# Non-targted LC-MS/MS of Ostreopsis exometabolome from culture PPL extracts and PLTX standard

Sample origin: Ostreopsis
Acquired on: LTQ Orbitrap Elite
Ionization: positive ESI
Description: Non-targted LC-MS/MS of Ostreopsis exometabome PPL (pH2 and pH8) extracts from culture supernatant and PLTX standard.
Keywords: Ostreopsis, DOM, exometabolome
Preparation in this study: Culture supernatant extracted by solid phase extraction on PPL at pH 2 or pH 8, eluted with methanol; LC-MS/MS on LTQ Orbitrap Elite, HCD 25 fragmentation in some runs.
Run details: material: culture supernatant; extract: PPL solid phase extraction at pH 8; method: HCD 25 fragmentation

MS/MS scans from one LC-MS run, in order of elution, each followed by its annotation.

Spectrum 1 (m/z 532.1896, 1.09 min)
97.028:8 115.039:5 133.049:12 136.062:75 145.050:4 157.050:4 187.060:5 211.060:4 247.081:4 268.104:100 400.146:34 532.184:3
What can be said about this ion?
Ion C20H30N5O12+, likely [M+H]+ of C20H29N5O12; structure open. Estimated probability 0.97.
Peak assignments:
- 97.028 C5H5O2+
- 115.039 C5H7O3+
- 133.049 C5H9O4+
- 136.062 C5H6N5+
- 187.060 C8H11O5+
- 247.081 C10H15O7+
- 268.104 C10H14N5O4+
- 400.146 C15H22N5O8+
- 532.184 C20H30N5O12+ precursor
Chance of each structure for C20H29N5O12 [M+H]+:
- Nc1ncnc2c1ncn2C1OC(COC2OC(COC3OC(CO)C(O)C3O)C(O)C2O)C(O)C1O 0.09
- Nc1ncnc2c1ncn2C1OC(COC2OC(CO)C(O)C2OC2OC(CO)C(O)C2O)C(O)C1O (in silico) 0.05
- not listed 0.86

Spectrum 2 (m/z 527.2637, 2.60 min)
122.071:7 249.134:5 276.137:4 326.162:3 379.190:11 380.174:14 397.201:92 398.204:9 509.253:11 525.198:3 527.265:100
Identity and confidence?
Formula C24H31FN10O3 ([M+H]+), rings plus double bonds: 14. No structure assigned.
Peak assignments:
- 122.071 C6H8N3+
- 380.174 C18H19FN9+
- 509.253 C24H30FN10O2+
- 527.265 C24H32FN10O3+ precursor

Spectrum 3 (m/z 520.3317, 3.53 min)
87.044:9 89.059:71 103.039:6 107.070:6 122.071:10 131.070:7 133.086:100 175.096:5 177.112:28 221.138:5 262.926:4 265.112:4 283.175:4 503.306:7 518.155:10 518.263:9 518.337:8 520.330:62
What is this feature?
[M+NH4]+ of C22H46O12. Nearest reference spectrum undecaethylene glycol, OCCOCCOCCOCCOCCOCCOCCOCCOCCOCCOCCO; the fit is partial, so an isomer is as likely.
Peak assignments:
- 87.044 C4H7O2+
- 89.059 C4H9O2+
- 131.070 C6H11O3+
- 175.096 C8H15O4+
- 177.112 C8H17O4+
- 221.138 C10H21O5+
- 503.306 C22H47O12+
- 520.330 C22H50NO12+ precursor

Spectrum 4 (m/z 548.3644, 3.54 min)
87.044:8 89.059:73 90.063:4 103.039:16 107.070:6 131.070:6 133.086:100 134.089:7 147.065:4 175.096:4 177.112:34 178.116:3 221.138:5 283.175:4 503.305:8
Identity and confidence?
Ion C24H54NO12+, likely [M+NH4]+ of C24H50O12; structure open. Estimated probability 0.93.
Peak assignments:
- 87.044 C4H7O2+
- 89.059 C4H9O2+
- 103.039 C4H7O3+
- 107.070 C4H11O3+
- 131.070 C6H11O3+
- 177.112 C8H17O4+
- 221.138 C10H21O5+
- 503.305 C22H47O12+

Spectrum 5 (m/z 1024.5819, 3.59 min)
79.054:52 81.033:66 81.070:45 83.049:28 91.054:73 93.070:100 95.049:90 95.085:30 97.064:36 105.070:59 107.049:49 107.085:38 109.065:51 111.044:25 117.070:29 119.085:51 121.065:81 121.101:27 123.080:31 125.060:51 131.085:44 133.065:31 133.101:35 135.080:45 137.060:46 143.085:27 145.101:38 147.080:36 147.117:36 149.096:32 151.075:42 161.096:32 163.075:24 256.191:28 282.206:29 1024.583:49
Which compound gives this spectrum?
The ion is C53H86NO18+. Estimated probability 0.92.
Peak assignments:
- 79.054 C6H7+
- 81.033 C5H5O+
- 81.070 C6H9+
- 83.049 C5H7O+
- 91.054 C7H7+
- 93.070 C7H9+
- 95.049 C6H7O+
- 95.085 C7H11+
- 97.064 C6H9O+
- 105.070 C8H9+
- 107.049 C7H7O+
- 107.085 C8H11+
- 109.065 C7H9O+
- 111.044 C6H7O2+
- 117.070 C9H9+
- 119.085 C9H11+
- 121.065 C8H9O+
- 121.101 C9H13+
- 123.080 C8H11O+
- 125.060 C7H9O2+
- 131.085 C10H11+
- 133.065 C9H9O+
- 135.080 C9H11O+
- 137.060 C8H9O2+
- 143.085 C11H11+
- 145.101 C11H13+
- 147.080 C10H11O+
- 147.117 C11H15+
- 149.096 C10H13O+
- 151.075 C9H11O2+
- 161.096 C11H13O+
- 163.075 C10H11O2+
- 256.191 C14H26NO3+
- 282.206 C16H28NO3+
- 1024.583 C53H86NO18+ precursor

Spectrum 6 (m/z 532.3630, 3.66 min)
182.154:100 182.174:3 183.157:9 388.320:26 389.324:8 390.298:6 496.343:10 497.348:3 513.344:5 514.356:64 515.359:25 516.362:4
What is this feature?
The ion is C31H50NO6+. Estimated probability 0.91.
Peak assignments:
- 182.154 C11H20NO+
- 388.320 C25H42NO2+
- 496.343 C31H46NO4+

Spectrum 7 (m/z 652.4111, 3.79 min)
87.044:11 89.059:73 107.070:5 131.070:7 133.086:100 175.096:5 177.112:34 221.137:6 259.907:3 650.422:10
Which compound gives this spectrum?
C28H58O15, [M+NH4]+: HO-PEG14-OH or an isomer (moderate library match). OCCOCCOCCOCCOCCOCCOCCOCCOCCOCCOCCOCCOCCOCCO.
Peak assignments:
- 87.044 C4H7O2+
- 89.059 C4H9O2+
- 131.070 C6H11O3+
- 175.096 C8H15O4+
- 177.112 C8H17O4+
- 221.137 C10H21O5+

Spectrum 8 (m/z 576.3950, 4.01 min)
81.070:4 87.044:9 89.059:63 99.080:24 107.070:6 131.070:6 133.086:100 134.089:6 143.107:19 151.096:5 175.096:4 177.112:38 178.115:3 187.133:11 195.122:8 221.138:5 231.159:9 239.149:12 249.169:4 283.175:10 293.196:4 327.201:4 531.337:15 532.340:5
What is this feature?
Tentative composition C26H58NO12+. Estimated probability 0.56.
Peak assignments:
- 81.070 C6H9+
- 87.044 C4H7O2+
- 89.059 C4H9O2+
- 99.080 C6H11O+
- 107.070 C4H11O3+
- 131.070 C6H11O3+
- 143.107 C8H15O2+
- 151.096 C6H15O4+
- 175.096 C8H15O4+
- 177.112 C8H17O4+
- 187.133 C10H19O3+
- 195.122 C8H19O5+
- 221.138 C10H21O5+
- 231.159 C12H23O4+
- 239.149 C10H23O6+
- 249.169 C12H25O5+
- 283.175 C12H27O7+
- 531.337 C24H51O12+

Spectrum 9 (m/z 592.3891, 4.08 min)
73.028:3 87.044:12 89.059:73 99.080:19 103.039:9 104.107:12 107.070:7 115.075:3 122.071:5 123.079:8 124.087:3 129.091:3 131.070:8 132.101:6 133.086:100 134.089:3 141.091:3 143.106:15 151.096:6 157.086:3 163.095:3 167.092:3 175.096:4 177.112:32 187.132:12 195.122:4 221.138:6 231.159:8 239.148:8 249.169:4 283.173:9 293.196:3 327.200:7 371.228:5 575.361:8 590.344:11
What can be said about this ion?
Ion C26H58NO13+, likely [M+NH4]+ of C26H54O13; structure open. Estimated probability 0.95.
Peak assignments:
- 87.044 C4H7O2+
- 89.059 C4H9O2+
- 99.080 C6H11O+
- 103.039 C4H7O3+
- 107.070 C4H11O3+
- 123.079 C8H11O+
- 131.070 C6H11O3+
- 143.106 C8H15O2+
- 151.096 C6H15O4+
- 175.096 C8H15O4+
- 177.112 C8H17O4+
- 187.132 C10H19O3+
- 221.138 C10H21O5+
- 231.159 C12H23O4+
- 239.148 C10H23O6+
- 249.169 C12H25O5+
- 327.200 C14H31O8+
- 371.228 C16H35O9+
- 575.361 C26H55O13+

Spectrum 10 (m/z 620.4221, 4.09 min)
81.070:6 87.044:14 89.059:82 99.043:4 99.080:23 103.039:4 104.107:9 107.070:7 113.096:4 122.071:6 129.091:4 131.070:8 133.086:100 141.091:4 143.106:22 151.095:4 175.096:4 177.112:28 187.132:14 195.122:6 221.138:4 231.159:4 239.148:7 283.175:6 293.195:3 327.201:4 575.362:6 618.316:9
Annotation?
Ion C28H62NO13+, likely [M+NH4]+ of C28H58O13; structure open. Estimated probability 0.91.
Peak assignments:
- 81.070 C6H9+
- 87.044 C4H7O2+
- 89.059 C4H9O2+
- 99.080 C6H11O+
- 107.070 C4H11O3+
- 129.091 C7H13O2+
- 131.070 C6H11O3+
- 143.106 C8H15O2+
- 175.096 C8H15O4+
- 177.112 C8H17O4+
- 187.132 C10H19O3+
- 195.122 C8H19O5+
- 231.159 C12H23O4+
- 239.148 C10H23O6+
- 283.175 C12H27O7+
- 327.201 C14H31O8+
- 575.362 C26H55O13+
Chance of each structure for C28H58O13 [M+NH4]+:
- CCCCOCCOCCOCCOCCOCCOCCOCCOCCOCCOCCOCCOCCO 0.10
- OCCOCCOCCOCCOCCOCCCCOCCCCOCCOCCOCCOCCOCCO 0.04
- not listed 0.86

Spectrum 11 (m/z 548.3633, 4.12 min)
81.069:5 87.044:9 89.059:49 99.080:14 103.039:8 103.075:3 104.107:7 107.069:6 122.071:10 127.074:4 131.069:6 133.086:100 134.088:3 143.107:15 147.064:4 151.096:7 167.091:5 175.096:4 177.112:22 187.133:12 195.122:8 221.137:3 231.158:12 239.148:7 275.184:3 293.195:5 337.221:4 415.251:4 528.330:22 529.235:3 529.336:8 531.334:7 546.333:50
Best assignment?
Ion C24H54NO12+, likely [M+NH4]+ of C24H50O12; structure open. Estimated probability 0.93.
Peak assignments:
- 81.069 C6H9+
- 87.044 C4H7O2+
- 89.059 C4H9O2+
- 99.080 C6H11O+
- 103.039 C4H7O3+
- 107.069 C4H11O3+
- 127.074 C7H11O2+
- 131.069 C6H11O3+
- 143.107 C8H15O2+
- 151.096 C6H15O4+
- 167.091 C6H15O5+
- 177.112 C8H17O4+
- 187.133 C10H19O3+
- 195.122 C8H19O5+
- 231.158 C12H23O4+
- 239.148 C10H23O6+
- 293.195 C14H29O6+
- 531.334 C24H51O12+

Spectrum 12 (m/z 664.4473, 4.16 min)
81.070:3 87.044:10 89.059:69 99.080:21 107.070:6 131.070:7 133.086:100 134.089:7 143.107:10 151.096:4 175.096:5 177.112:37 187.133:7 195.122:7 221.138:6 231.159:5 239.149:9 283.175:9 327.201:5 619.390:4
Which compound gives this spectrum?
Ion C30H66NO14+, likely [M+NH4]+ of C30H62O14; structure open. Estimated probability 0.95.
Peak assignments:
- 87.044 C4H7O2+
- 89.059 C4H9O2+
- 99.080 C6H11O+
- 107.070 C4H11O3+
- 131.070 C6H11O3+
- 143.107 C8H15O2+
- 151.096 C6H15O4+
- 175.096 C8H15O4+
- 177.112 C8H17O4+
- 187.133 C10H19O3+
- 195.122 C8H19O5+
- 221.138 C10H21O5+
- 231.159 C12H23O4+
- 239.149 C10H23O6+
- 283.175 C12H27O7+
- 327.201 C14H31O8+
Chance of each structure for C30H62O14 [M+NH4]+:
- CC(C)COCCOCCOCCOCCOCCOCCOCCOCCOCCOCCOCCOCCOCCO 0.07
- CCCCOCCOCCOCCOCCOCCOCCOCCOCCOCCOCCOCCOCCOCCO (in silico) 0.03
- not listed 0.90

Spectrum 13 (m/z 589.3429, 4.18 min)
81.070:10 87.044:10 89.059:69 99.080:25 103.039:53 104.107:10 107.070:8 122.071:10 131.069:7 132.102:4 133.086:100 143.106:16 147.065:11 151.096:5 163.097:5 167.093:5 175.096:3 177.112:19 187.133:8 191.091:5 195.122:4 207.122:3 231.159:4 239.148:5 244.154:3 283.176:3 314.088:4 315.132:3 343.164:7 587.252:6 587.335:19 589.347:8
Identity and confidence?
Ion C26H53O14+, likely [M+H]+ of C26H52O14; structure open. Estimated probability 0.93.
Peak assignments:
- 81.070 C6H9+
- 87.044 C4H7O2+
- 89.059 C4H9O2+
- 99.080 C6H11O+
- 103.039 C4H7O3+
- 107.070 C4H11O3+
- 131.069 C6H11O3+
- 143.106 C8H15O2+
- 147.065 C6H11O4+
- 151.096 C6H15O4+
- 163.097 C7H15O4+
- 177.112 C8H17O4+
- 187.133 C10H19O3+
- 191.091 C8H15O5+
- 195.122 C8H19O5+
- 239.148 C10H23O6+
- 589.347 C26H53O14+ precursor

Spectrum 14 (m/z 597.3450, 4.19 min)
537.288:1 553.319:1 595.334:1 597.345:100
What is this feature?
Ion C26H54NaO13+, likely [M+Na]+ of C26H54O13; structure open. Another ion of the same compound would help confirm this. Estimated probability 0.92.
Peak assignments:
- 537.288 C23H46NaO12+
- 597.345 C26H54NaO13+ precursor

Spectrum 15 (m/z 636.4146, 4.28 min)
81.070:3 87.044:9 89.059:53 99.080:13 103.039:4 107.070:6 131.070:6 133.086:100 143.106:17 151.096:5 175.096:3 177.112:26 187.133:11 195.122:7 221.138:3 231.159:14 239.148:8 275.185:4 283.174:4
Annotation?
Ion C28H62NO14+, likely [M+NH4]+ of C28H58O14; structure open. Estimated probability 0.98.
Peak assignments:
- 87.044 C4H7O2+
- 89.059 C4H9O2+
- 99.080 C6H11O+
- 107.070 C4H11O3+
- 131.070 C6H11O3+
- 143.106 C8H15O2+
- 151.096 C6H15O4+
- 177.112 C8H17O4+
- 187.133 C10H19O3+
- 195.122 C8H19O5+
- 231.159 C12H23O4+
- 239.148 C10H23O6+

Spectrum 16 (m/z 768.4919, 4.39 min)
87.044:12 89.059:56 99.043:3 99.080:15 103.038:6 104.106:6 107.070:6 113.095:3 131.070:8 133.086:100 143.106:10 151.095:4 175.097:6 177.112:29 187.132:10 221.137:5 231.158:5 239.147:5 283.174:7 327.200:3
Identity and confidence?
Ion C34H74NO17+, likely [M+NH4]+ of C34H70O17; structure open. Likely class: Organooxygen compounds. Estimated probability 0.91.
Peak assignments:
- 87.044 C4H7O2+
- 89.059 C4H9O2+
- 99.080 C6H11O+
- 103.038 C4H7O3+
- 107.070 C4H11O3+
- 131.070 C6H11O3+
- 143.106 C8H15O2+
- 175.097 C8H15O4+
- 177.112 C8H17O4+
- 187.132 C10H19O3+
- 221.137 C10H21O5+
- 231.158 C12H23O4+
- 239.147 C10H23O6+
- 283.174 C12H27O7+
Chance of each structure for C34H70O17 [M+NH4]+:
- CCC(CO)(COCCOCCOCCOCCOCCOCCOCCO)COCCOCCOCCOCCOCCOCCOCCO (in silico) 0.07
- CCC(COCCOCCOCCOCCO)(COCCOCCOCCOCCOCCO)COCCOCCOCCOCCOCCO (in silico) 0.04
- not listed 0.89

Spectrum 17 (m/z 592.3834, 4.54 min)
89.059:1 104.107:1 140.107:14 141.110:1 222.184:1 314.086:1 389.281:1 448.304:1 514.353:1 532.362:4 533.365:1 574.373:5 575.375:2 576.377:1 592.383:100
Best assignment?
The ion is C33H54NO8+. Estimated probability 0.91.
Peak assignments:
- 104.107 C5H14NO+
- 140.107 C8H14NO+
- 222.184 C14H24NO+
- 514.353 C31H48NO5+
- 532.362 C31H50NO6+
- 574.373 C33H52NO7+
- 592.383 C33H54NO8+ precursor

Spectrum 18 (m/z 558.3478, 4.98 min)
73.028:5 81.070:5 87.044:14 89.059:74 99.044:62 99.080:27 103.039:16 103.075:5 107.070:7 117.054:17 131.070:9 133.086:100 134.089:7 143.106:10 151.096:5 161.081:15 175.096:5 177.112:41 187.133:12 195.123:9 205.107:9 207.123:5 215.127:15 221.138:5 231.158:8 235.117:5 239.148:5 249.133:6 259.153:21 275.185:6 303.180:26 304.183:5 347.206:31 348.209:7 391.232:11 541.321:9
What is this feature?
Ion C25H52NO12+, likely [M+NH4]+ of C25H48O12; structure open. Estimated probability 0.95.
Peak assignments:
- 73.028 C3H5O2+
- 81.070 C6H9+
- 87.044 C4H7O2+
- 89.059 C4H9O2+
- 99.044 C5H7O2+
- 99.080 C6H11O+
- 103.039 C4H7O3+
- 103.075 C5H11O2+
- 107.070 C4H11O3+
- 117.054 C5H9O3+
- 131.070 C6H11O3+
- 143.106 C8H15O2+
- 151.096 C6H15O4+
- 161.081 C7H13O4+
- 175.096 C8H15O4+
- 177.112 C8H17O4+
- 187.133 C10H19O3+
- 195.123 C8H19O5+
- 205.107 C9H17O5+
- 207.123 C9H19O5+
- 215.127 C11H19O4+
- 221.138 C10H21O5+
- 231.158 C12H23O4+
- 235.117 C10H19O6+
- 239.148 C10H23O6+
- 249.133 C11H21O6+
- 259.153 C13H23O5+
- 275.185 C14H27O5+
- 303.180 C15H27O6+
- 541.321 C25H49O12+
